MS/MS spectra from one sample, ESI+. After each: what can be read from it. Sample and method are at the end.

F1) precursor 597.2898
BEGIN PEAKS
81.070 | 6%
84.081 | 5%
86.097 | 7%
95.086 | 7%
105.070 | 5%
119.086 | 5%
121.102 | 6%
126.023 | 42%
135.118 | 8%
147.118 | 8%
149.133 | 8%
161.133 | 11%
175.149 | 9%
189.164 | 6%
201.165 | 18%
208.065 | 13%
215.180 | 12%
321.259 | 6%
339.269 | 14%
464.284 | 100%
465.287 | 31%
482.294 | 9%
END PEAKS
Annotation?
[M+NH4]+ of C26H45NO9S2: Taurochenodeoxycholic acid 3-sulfate, CC(CCC(=O)NCCS(=O)(=O)O)C1CCC2C3C(O)CC4CC(OS(=O)(=O)O)CCC4(C)C3CCC12C, or an isomer much like it. Confidence 0.91. Observed at 3.8 min.
Peak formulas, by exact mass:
  339.269 = C24H35O+
  215.180 = C16H23+
  208.065 = C7H14NO4S+
  201.165 = C15H21+
  189.164 = C14H21+
  175.149 = C13H19+
  161.133 = C12H17+
  149.133 = C11H17+
  147.118 = C11H15+
  135.118 = C10H15+
  126.023 = C2H8NO3S+
  119.086 = C9H11+
  105.070 = C8H9+
  95.086 = C7H11+
  86.097 = C5H12N+
  84.081 = C5H10N+
  81.070 = C6H9+
Structure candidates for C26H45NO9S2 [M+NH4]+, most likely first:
  Taurochenodeoxycholic acid 3-sulfate, CC(CCC(=O)NCCS(=O)(=O)O)C1CCC2C3C(O)CC4CC(OS(=O)(=O)O)CCC4(C)C3CCC12C, p=0.38
  Taurochenodeoxycholic acid 7-sulfate, CC(CCC(=O)NCCS(=O)(=O)O)C1CCC2C3C(OS(=O)(=O)O)CC4CC(O)CCC4(C)C3CCC12C, p=0.12
  taurodeoxycholic acid 3-sulfate, CC(CCC(=O)NCCS(=O)(=O)O)C1CCC2C3CCC4CC(OS(=O)(=O)O)CCC4(C)C3CC(O)C12C, p=0.09
  something else, p=0.41

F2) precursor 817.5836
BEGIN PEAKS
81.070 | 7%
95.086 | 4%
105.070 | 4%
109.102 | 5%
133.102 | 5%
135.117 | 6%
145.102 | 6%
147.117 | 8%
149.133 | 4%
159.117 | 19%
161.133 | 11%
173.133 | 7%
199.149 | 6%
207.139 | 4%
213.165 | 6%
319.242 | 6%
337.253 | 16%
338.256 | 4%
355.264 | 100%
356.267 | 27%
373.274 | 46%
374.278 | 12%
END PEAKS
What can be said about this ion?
Ion formula C48H81O10+; adduct and structure open. Likely class: Steroids and steroid derivatives. Confidence 1.00. Observed at 3.9 min.
Peak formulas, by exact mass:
  373.274 = C24H37O3+
  355.264 = C24H35O2+
  337.253 = C24H33O+
  319.242 = C24H31+
  213.165 = C16H21+
  207.139 = C13H19O2+
  199.149 = C15H19+
  173.133 = C13H17+
  161.133 = C12H17+
  159.117 = C12H15+
  149.133 = C11H17+
  147.117 = C11H15+
  145.102 = C11H13+
  135.117 = C10H15+
  133.102 = C10H13+
  109.102 = C8H13+
  105.070 = C8H9+
  95.086 = C7H11+
  81.070 = C6H9+
Structure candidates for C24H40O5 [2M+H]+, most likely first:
  Muricholic acid, CC(CCC(=O)O)C1CCC2C3C(O)C(O)C4CC(O)CCC4(C)C3CCC12C, p=0.30
  something else, p=0.70

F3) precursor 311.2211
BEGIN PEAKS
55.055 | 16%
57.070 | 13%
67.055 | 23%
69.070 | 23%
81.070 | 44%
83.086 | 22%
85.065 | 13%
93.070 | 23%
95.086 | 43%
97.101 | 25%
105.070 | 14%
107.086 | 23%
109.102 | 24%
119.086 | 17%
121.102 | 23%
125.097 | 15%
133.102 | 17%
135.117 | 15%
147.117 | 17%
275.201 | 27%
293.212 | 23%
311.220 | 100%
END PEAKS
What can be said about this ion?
Not annotated. Observed at 3.9 min.

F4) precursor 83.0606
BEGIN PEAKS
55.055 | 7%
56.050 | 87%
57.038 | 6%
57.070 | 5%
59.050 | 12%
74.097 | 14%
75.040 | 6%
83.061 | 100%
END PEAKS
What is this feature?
Likely formula C4H6N2 ([M+H]+, ion C4H7N2+). Confidence 0.93. Observed at 3.9 min.
Peak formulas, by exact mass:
  83.061 = C4H7N2+ precursor
  56.050 = C3H6N+ (loss of HCN)
Structure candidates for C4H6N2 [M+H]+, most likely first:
  Fomepizole, Cc1cn[nH]c1, p=0.29
  4-methylimidazole, Cc1cnc[nH]1, p=0.06
  something else, p=0.65

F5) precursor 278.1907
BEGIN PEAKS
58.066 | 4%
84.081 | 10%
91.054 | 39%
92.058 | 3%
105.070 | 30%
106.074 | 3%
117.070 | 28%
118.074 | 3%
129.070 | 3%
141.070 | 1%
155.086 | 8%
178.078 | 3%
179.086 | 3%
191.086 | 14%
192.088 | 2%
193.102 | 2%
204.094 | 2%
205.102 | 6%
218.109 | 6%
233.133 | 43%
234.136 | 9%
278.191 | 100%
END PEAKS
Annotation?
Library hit: Amitriptyline; C20H23N; [M+H]+; CN(C)CCC=C1c2ccccc2CCc2ccccc21. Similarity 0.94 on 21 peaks. Observed at 3.9 min.
Peak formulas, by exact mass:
  278.191 = C20H24N+ precursor
  233.133 = C18H17+ (loss of C2H7N)
  218.109 = C17H14+•
  205.102 = C16H13+ (*C=C1c2ccccc2CCc2ccccc21)
  193.102 = C15H13+ (loss of C5H11N)
  191.086 = C15H11+ (loss of C5H13N)
  179.086 = C14H11+ (loss of C6H13N)
  155.086 = C12H11+
  141.070 = C11H9+
  129.070 = C10H9+
  117.070 = C9H9+
  105.070 = C8H9+
  91.054 = C7H7+ benzyl/tropylium
  84.081 = C5H10N+
  58.066 = C3H8N+ dimethyliminium

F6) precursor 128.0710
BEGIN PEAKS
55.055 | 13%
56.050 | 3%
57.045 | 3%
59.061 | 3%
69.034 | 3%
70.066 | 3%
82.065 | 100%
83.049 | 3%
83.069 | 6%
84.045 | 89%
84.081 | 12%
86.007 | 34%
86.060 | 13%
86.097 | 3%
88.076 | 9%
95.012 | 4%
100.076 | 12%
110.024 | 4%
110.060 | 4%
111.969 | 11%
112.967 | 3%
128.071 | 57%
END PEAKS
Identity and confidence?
Ion formula C6H10NO2+; adduct and structure open. Confidence 1.00. Observed at 3.9 min.
Peak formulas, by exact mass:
  128.071 = C6H10NO2+ precursor
  110.060 = C6H8NO+ (loss of H2O)
  100.076 = C5H10NO+ (loss of CO)
  86.060 = C4H8NO+ (loss of C2H2O)
  84.081 = C5H10N+ (loss of CO2)
  84.045 = C4H6NO+ (loss of C2H4O)
  82.065 = C5H8N+ (loss of CH2O2)
  55.055 = C4H7+ (loss of C2H3NO2)
Structure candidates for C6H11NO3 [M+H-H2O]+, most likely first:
  Allysine, NC(CCCC=O)C(=O)O, p=0.07
  5-oxo-norleucine, CC(=O)CCC(N)C(=O)O, p=0.04
  4-amino-5-oxohexanoic acid, CC(=O)C(N)CCC(=O)O, p=0.04
  something else, p=0.85

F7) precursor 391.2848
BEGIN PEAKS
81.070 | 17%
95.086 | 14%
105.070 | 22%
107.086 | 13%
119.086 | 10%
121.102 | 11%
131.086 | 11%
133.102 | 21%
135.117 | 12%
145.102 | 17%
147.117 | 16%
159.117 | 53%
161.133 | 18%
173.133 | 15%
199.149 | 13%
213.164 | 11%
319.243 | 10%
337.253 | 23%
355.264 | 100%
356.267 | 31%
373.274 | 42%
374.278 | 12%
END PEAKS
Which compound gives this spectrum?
Ion formula C24H39O4+; adduct and structure open. Likely class: Steroids and steroid derivatives. Confidence 1.00. Observed at 4.0 min.
Peak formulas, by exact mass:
  373.274 = C24H37O3+ (loss of H2O)
  355.264 = C24H35O2+ (loss of 2 H2O)
  337.253 = C24H33O+ (loss of 3 H2O)
  319.243 = C24H31+ (loss of H8O4)
  213.164 = C16H21+
  199.149 = C15H19+
  173.133 = C13H17+
  161.133 = C12H17+
  159.117 = C12H15+
  147.117 = C11H15+
  145.102 = C11H13+
  135.117 = C10H15+
  133.102 = C10H13+
  131.086 = C10H11+
  119.086 = C9H11+
  107.086 = C8H11+
  105.070 = C8H9+
  95.086 = C7H11+
  81.070 = C6H9+

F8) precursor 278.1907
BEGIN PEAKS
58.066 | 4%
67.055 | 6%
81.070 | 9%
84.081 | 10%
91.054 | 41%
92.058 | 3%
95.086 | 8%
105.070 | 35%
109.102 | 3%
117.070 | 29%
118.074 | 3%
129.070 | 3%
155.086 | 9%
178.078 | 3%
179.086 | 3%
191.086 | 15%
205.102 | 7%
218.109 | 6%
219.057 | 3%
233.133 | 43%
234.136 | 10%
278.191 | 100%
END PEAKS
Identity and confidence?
Amitriptyline, C20H23N, [M+H]+, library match (level 2). SMILES CN(C)CCC=C1c2ccccc2CCc2ccccc21. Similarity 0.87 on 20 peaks. Observed at 4.1 min.
Peak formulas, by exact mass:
  278.191 = C20H24N+ precursor
  233.133 = C18H17+ (loss of C2H7N)
  218.109 = C17H14+•
  205.102 = C16H13+ (*C=C1c2ccccc2CCc2ccccc21)
  191.086 = C15H11+ (loss of C5H13N)
  179.086 = C14H11+ (loss of C6H13N)
  155.086 = C12H11+
  129.070 = C10H9+
  117.070 = C9H9+
  105.070 = C8H9+
  91.054 = C7H7+ benzyl/tropylium
  84.081 = C5H10N+
  58.066 = C3H8N+ dimethyliminium

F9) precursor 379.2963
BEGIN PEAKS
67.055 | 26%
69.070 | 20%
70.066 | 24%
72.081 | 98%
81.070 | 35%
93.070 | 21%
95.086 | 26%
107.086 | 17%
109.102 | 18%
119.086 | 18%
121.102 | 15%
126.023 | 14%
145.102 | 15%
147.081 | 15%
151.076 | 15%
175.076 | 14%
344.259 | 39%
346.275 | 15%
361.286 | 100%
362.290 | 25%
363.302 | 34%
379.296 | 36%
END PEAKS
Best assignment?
Tentative composition C22H39N2O3+. Confidence 0.89. Observed at 4.1 min.
Peak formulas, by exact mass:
  379.296 = C22H39N2O3+ precursor
  361.286 = C22H37N2O2+ (loss of H2O)
  344.259 = C22H34NO2+ (loss of H2O + NH3)
  175.076 = C11H11O2+
  151.076 = C9H11O2+
  147.081 = C10H11O+
  145.102 = C11H13+
  119.086 = C9H11+
  109.102 = C8H13+
  107.086 = C8H11+
  95.086 = C7H11+
  93.070 = C7H9+
  81.070 = C6H9+
  72.081 = C4H10N+
  70.066 = C4H8N+
  69.070 = C5H9+
  67.055 = C5H7+

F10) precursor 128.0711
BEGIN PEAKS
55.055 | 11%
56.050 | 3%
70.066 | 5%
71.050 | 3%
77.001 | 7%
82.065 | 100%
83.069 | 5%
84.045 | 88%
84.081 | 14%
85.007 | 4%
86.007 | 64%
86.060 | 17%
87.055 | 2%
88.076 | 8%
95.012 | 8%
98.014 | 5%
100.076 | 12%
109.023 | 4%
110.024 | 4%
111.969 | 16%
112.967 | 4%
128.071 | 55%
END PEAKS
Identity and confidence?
Ion formula C6H10NO2+; adduct and structure open. Confidence 1.00. Observed at 4.1 min.
Peak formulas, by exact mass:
  128.071 = C6H10NO2+ precursor
  100.076 = C5H10NO+ (loss of CO)
  86.060 = C4H8NO+ (loss of C2H2O)
  84.081 = C5H10N+ (loss of CO2)
  84.045 = C4H6NO+ (loss of C2H4O)
  82.065 = C5H8N+ (loss of CH2O2)
  70.066 = C4H8N+ (loss of C2H2O2)
  55.055 = C4H7+ (loss of C2H3NO2)
Structure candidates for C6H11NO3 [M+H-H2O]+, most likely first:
  Allysine, NC(CCCC=O)C(=O)O, p=0.07
  5-oxo-norleucine, CC(=O)CCC(N)C(=O)O, p=0.04
  4-amino-5-oxohexanoic acid, CC(=O)C(N)CCC(=O)O, p=0.04
  something else, p=0.85

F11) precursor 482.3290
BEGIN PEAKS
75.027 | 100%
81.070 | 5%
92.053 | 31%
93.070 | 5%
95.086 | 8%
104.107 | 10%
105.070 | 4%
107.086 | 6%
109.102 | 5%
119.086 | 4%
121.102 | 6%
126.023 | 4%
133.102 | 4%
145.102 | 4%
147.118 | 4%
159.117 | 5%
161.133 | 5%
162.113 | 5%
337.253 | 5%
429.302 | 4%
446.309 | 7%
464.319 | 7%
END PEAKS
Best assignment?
Likely formula C27H47NO4S ([M+H]+, ion C27H48NO4S+). Likely class: Steroids and steroid derivatives. Confidence 0.93. Observed at 4.2 min.
Peak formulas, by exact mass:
  464.319 = C27H46NO3S+ (loss of H2O)
  446.309 = C27H44NO2S+ (loss of 2 H2O)
  337.253 = C24H33O+
  162.113 = C7H16NO3+
  161.133 = C12H17+
  159.117 = C12H15+
  147.118 = C11H15+
  145.102 = C11H13+
  133.102 = C10H13+
  126.023 = C2H8NO3S+
  109.102 = C8H13+
  107.086 = C8H11+
  104.107 = C5H14NO+
  95.086 = C7H11+
  93.070 = C7H9+
  92.053 = C3H10NS+
  81.070 = C6H9+
  75.027 = C3H7S+
Structure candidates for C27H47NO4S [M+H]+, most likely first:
  CSCCNC(=O)CCC(C)C1CCC2C3C(O)CC4CC(O)CCC4(C)C3CC(O)C12C, p=0.45
  CSCCNC(=O)CCC(C)C1CCC2C3C(O)C(O)C4CC(O)CCC4(C)C3CCC12C, p=0.14
  CSCCNC(=O)CCC(C)C1C(O)CC2C3C(O)CC4CC(O)CCC4(C)C3CCC21C (in silico), p=0.03
  something else, p=0.38

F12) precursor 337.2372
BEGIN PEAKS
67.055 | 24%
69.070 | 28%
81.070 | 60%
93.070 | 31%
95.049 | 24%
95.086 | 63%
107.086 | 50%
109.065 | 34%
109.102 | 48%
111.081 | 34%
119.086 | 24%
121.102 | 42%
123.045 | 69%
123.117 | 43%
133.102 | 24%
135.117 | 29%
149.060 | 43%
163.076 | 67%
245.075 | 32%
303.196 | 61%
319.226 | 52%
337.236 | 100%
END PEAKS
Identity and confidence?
Not annotated. Observed at 4.2 min.

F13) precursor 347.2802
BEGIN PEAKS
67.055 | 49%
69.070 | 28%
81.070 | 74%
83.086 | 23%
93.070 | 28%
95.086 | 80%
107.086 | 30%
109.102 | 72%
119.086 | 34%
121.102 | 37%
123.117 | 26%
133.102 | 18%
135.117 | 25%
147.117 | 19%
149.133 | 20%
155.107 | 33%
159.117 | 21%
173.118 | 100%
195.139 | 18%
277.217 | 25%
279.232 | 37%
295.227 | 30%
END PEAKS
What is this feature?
Likely formula C19H38O5 ([M+H]+, ion C19H39O5+). Likely class: Fatty Acyls. Confidence 0.92. Observed at 4.2 min.
Peak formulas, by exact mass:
  295.227 = C18H31O3+ (loss of CH8O2)
  279.232 = C18H31O2+ (loss of CH8O3)
  277.217 = C18H29O2+ (loss of CH10O3)
  173.118 = C9H17O3+
  159.117 = C12H15+
  155.107 = C9H15O2+
  149.133 = C11H17+
  147.117 = C11H15+
  135.117 = C10H15+
  133.102 = C10H13+
  123.117 = C9H15+
  119.086 = C9H11+
  109.102 = C8H13+
  107.086 = C8H11+
  95.086 = C7H11+
  93.070 = C7H9+
  83.086 = C6H11+
  81.070 = C6H9+
  69.070 = C5H9+
  67.055 = C5H7+

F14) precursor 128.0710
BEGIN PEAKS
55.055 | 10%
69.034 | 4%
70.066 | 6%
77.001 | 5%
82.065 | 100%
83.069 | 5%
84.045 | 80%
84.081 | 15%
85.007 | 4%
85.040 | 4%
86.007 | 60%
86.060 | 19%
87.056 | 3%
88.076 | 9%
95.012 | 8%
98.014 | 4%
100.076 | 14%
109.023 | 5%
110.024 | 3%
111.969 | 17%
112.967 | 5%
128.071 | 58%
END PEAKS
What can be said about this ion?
Ion formula C6H10NO2+; adduct and structure open. Likely class: Carboxylic acids and derivatives. Confidence 1.00. Observed at 4.3 min.
Peak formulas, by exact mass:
  128.071 = C6H10NO2+ precursor
  100.076 = C5H10NO+ (loss of CO)
  86.060 = C4H8NO+ (loss of C2H2O)
  84.081 = C5H10N+ (loss of CO2)
  84.045 = C4H6NO+ (loss of C2H4O)
  82.065 = C5H8N+ (loss of CH2O2)
  70.066 = C4H8N+ (loss of C2H2O2)
  69.034 = C4H5O+ (loss of C2H5NO)
  55.055 = C4H7+ (loss of C2H3NO2)
Structure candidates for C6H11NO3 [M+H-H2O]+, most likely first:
  Allysine, NC(CCCC=O)C(=O)O, p=0.07
  5-oxo-norleucine, CC(=O)CCC(N)C(=O)O, p=0.04
  4-amino-5-oxohexanoic acid, CC(=O)C(N)CCC(=O)O, p=0.04
  something else, p=0.85

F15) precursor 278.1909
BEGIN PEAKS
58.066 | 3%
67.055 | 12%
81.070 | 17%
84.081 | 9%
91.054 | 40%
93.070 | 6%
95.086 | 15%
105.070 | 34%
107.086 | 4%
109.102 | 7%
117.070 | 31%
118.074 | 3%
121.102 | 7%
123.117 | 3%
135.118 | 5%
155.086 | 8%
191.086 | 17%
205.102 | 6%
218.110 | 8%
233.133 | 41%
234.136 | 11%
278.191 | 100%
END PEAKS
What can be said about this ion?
C20H23N, [M+H]+: Amitriptyline or an isomer (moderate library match). CN(C)CCC=C1c2ccccc2CCc2ccccc21. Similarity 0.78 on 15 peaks. Observed at 4.5 min.
Peak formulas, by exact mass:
  278.191 = C20H24N+ precursor
  233.133 = C18H17+ (loss of C2H7N)
  218.110 = C17H14+•
  205.102 = C16H13+ (loss of C4H11N)
  191.086 = C15H11+ (loss of C5H13N)
  155.086 = C12H11+
  117.070 = C9H9+
  105.070 = C8H9+
  91.054 = C7H7+
  84.081 = C5H10N+
  58.066 = C3H8N+

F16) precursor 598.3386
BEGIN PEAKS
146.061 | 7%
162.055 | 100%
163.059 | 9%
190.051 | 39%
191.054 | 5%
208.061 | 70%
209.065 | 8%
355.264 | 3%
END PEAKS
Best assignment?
Unassigned. Observed at 4.5 min.

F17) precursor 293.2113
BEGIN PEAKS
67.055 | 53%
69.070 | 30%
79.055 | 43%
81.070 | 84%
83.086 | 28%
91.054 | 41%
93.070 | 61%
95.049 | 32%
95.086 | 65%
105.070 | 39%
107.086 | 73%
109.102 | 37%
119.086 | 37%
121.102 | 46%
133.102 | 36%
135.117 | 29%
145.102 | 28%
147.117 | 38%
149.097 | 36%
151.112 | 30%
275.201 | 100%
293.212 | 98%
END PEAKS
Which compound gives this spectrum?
Ion formula C18H29O3+; adduct and structure open. Likely class: Fatty Acyls. Confidence 1.00. Observed at 4.5 min.
Peak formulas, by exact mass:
  293.212 = C18H29O3+ precursor
  275.201 = C18H27O2+ (loss of H2O)
  151.112 = C10H15O+
  149.097 = C10H13O+
  147.117 = C11H15+
  145.102 = C11H13+
  135.117 = C10H15+
  133.102 = C10H13+
  119.086 = C9H11+
  109.102 = C8H13+
  107.086 = C8H11+
  105.070 = C8H9+
  95.086 = C7H11+
  95.049 = C6H7O+
  93.070 = C7H9+
  91.054 = C7H7+
  83.086 = C6H11+
  81.070 = C6H9+
  79.055 = C6H7+
  69.070 = C5H9+
  67.055 = C5H7+

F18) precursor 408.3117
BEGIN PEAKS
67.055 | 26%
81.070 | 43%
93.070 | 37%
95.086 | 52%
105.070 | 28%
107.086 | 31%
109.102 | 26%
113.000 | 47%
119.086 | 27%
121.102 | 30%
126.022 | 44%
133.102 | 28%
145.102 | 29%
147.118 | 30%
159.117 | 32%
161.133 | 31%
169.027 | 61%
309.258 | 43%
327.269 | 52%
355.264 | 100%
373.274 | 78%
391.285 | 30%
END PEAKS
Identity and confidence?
Likely formula C24H38O4 ([M+NH4]+, ion C24H42NO4+). Confidence 1.00. Observed at 4.5 min.
Peak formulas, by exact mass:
  391.285 = C24H39O4+ (loss of NH3)
  373.274 = C24H37O3+ (loss of H2O + NH3)
  355.264 = C24H35O2+ (loss of 2 H2O + NH3)
  327.269 = C23H35O+ (loss of CH7NO3)
  309.258 = C23H33+ (loss of CH9NO4)
  161.133 = C12H17+
  159.117 = C12H15+
  147.118 = C11H15+
  145.102 = C11H13+
  133.102 = C10H13+
  119.086 = C9H11+
  109.102 = C8H13+
  107.086 = C8H11+
  105.070 = C8H9+
  95.086 = C7H11+
  93.070 = C7H9+
  81.070 = C6H9+
  67.055 = C5H7+
Structure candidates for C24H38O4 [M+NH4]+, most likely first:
  12-Ketolithocholic acid, CC(CCC(=O)O)C1CCC2C3CCC4CC(O)CCC4(C)C3CC(=O)C12C, p=0.40
  CC(CC(O)C(=O)O)C1CCC2C3CCC4CCCCC4(C)C3CC(=O)C12C, p=0.05
  2-phenyloctadecanedioic acid, O=C(O)CCCCCCCCCCCCCCCC(C(=O)O)c1ccccc1, p=0.05
  7alpha-hydroxy-3-oxo-5beta-cholan-24-oate, CC(CCC(=O)O)C1CCC2C3C(O)CC4CC(=O)CCC4(C)C3CCC12C, p=0.05
  something else, p=0.45

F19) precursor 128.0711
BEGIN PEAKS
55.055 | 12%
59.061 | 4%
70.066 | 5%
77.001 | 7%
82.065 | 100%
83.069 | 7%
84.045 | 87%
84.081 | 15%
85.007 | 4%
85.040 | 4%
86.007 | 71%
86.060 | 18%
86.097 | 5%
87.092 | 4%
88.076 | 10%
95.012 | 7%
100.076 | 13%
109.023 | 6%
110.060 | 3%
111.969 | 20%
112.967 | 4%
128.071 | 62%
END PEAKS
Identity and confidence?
Ion formula C6H10NO2+; adduct and structure open. Confidence 1.00. Observed at 4.6 min.
Peak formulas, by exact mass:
  128.071 = C6H10NO2+ precursor
  100.076 = C5H10NO+ (loss of CO)
  86.060 = C4H8NO+ (loss of C2H2O)
  84.081 = C5H10N+ (loss of CO2)
  84.045 = C4H6NO+ (loss of C2H4O)
  82.065 = C5H8N+ (loss of CH2O2)
  70.066 = C4H8N+ (loss of C2H2O2)
  55.055 = C4H7+ (loss of C2H3NO2)
Structure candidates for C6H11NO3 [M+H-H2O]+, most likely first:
  Allysine, NC(CCCC=O)C(=O)O, p=0.07
  5-oxo-norleucine, CC(=O)CCC(N)C(=O)O, p=0.04
  4-amino-5-oxohexanoic acid, CC(=O)C(N)CCC(=O)O, p=0.04
  something else, p=0.85

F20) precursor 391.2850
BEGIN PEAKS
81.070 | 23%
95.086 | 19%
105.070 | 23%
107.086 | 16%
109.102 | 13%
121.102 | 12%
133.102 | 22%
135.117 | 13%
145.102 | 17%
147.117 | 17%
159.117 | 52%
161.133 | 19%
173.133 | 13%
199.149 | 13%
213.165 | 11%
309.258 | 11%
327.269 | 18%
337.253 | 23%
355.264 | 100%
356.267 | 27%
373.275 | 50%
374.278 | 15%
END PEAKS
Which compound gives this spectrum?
Ion formula C24H39O4+; adduct and structure open. Confidence 1.00. Observed at 4.6 min.
Peak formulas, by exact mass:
  373.275 = C24H37O3+ (loss of H2O)
  355.264 = C24H35O2+ (loss of 2 H2O)
  337.253 = C24H33O+ (loss of 3 H2O)
  327.269 = C23H35O+ (loss of CH2O2 + H2O)
  309.258 = C23H33+ (loss of CH6O4)
  213.165 = C16H21+
  199.149 = C15H19+
  173.133 = C13H17+
  161.133 = C12H17+
  159.117 = C12H15+
  147.117 = C11H15+
  145.102 = C11H13+
  135.117 = C10H15+
  133.102 = C10H13+
  109.102 = C8H13+
  107.086 = C8H11+
  105.070 = C8H9+
  95.086 = C7H11+
  81.070 = C6H9+

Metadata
Sample origin: Mus musculus
Mass spectrometer: Q-Exactive
This injection: material: feces
Dataset: assorted dataset
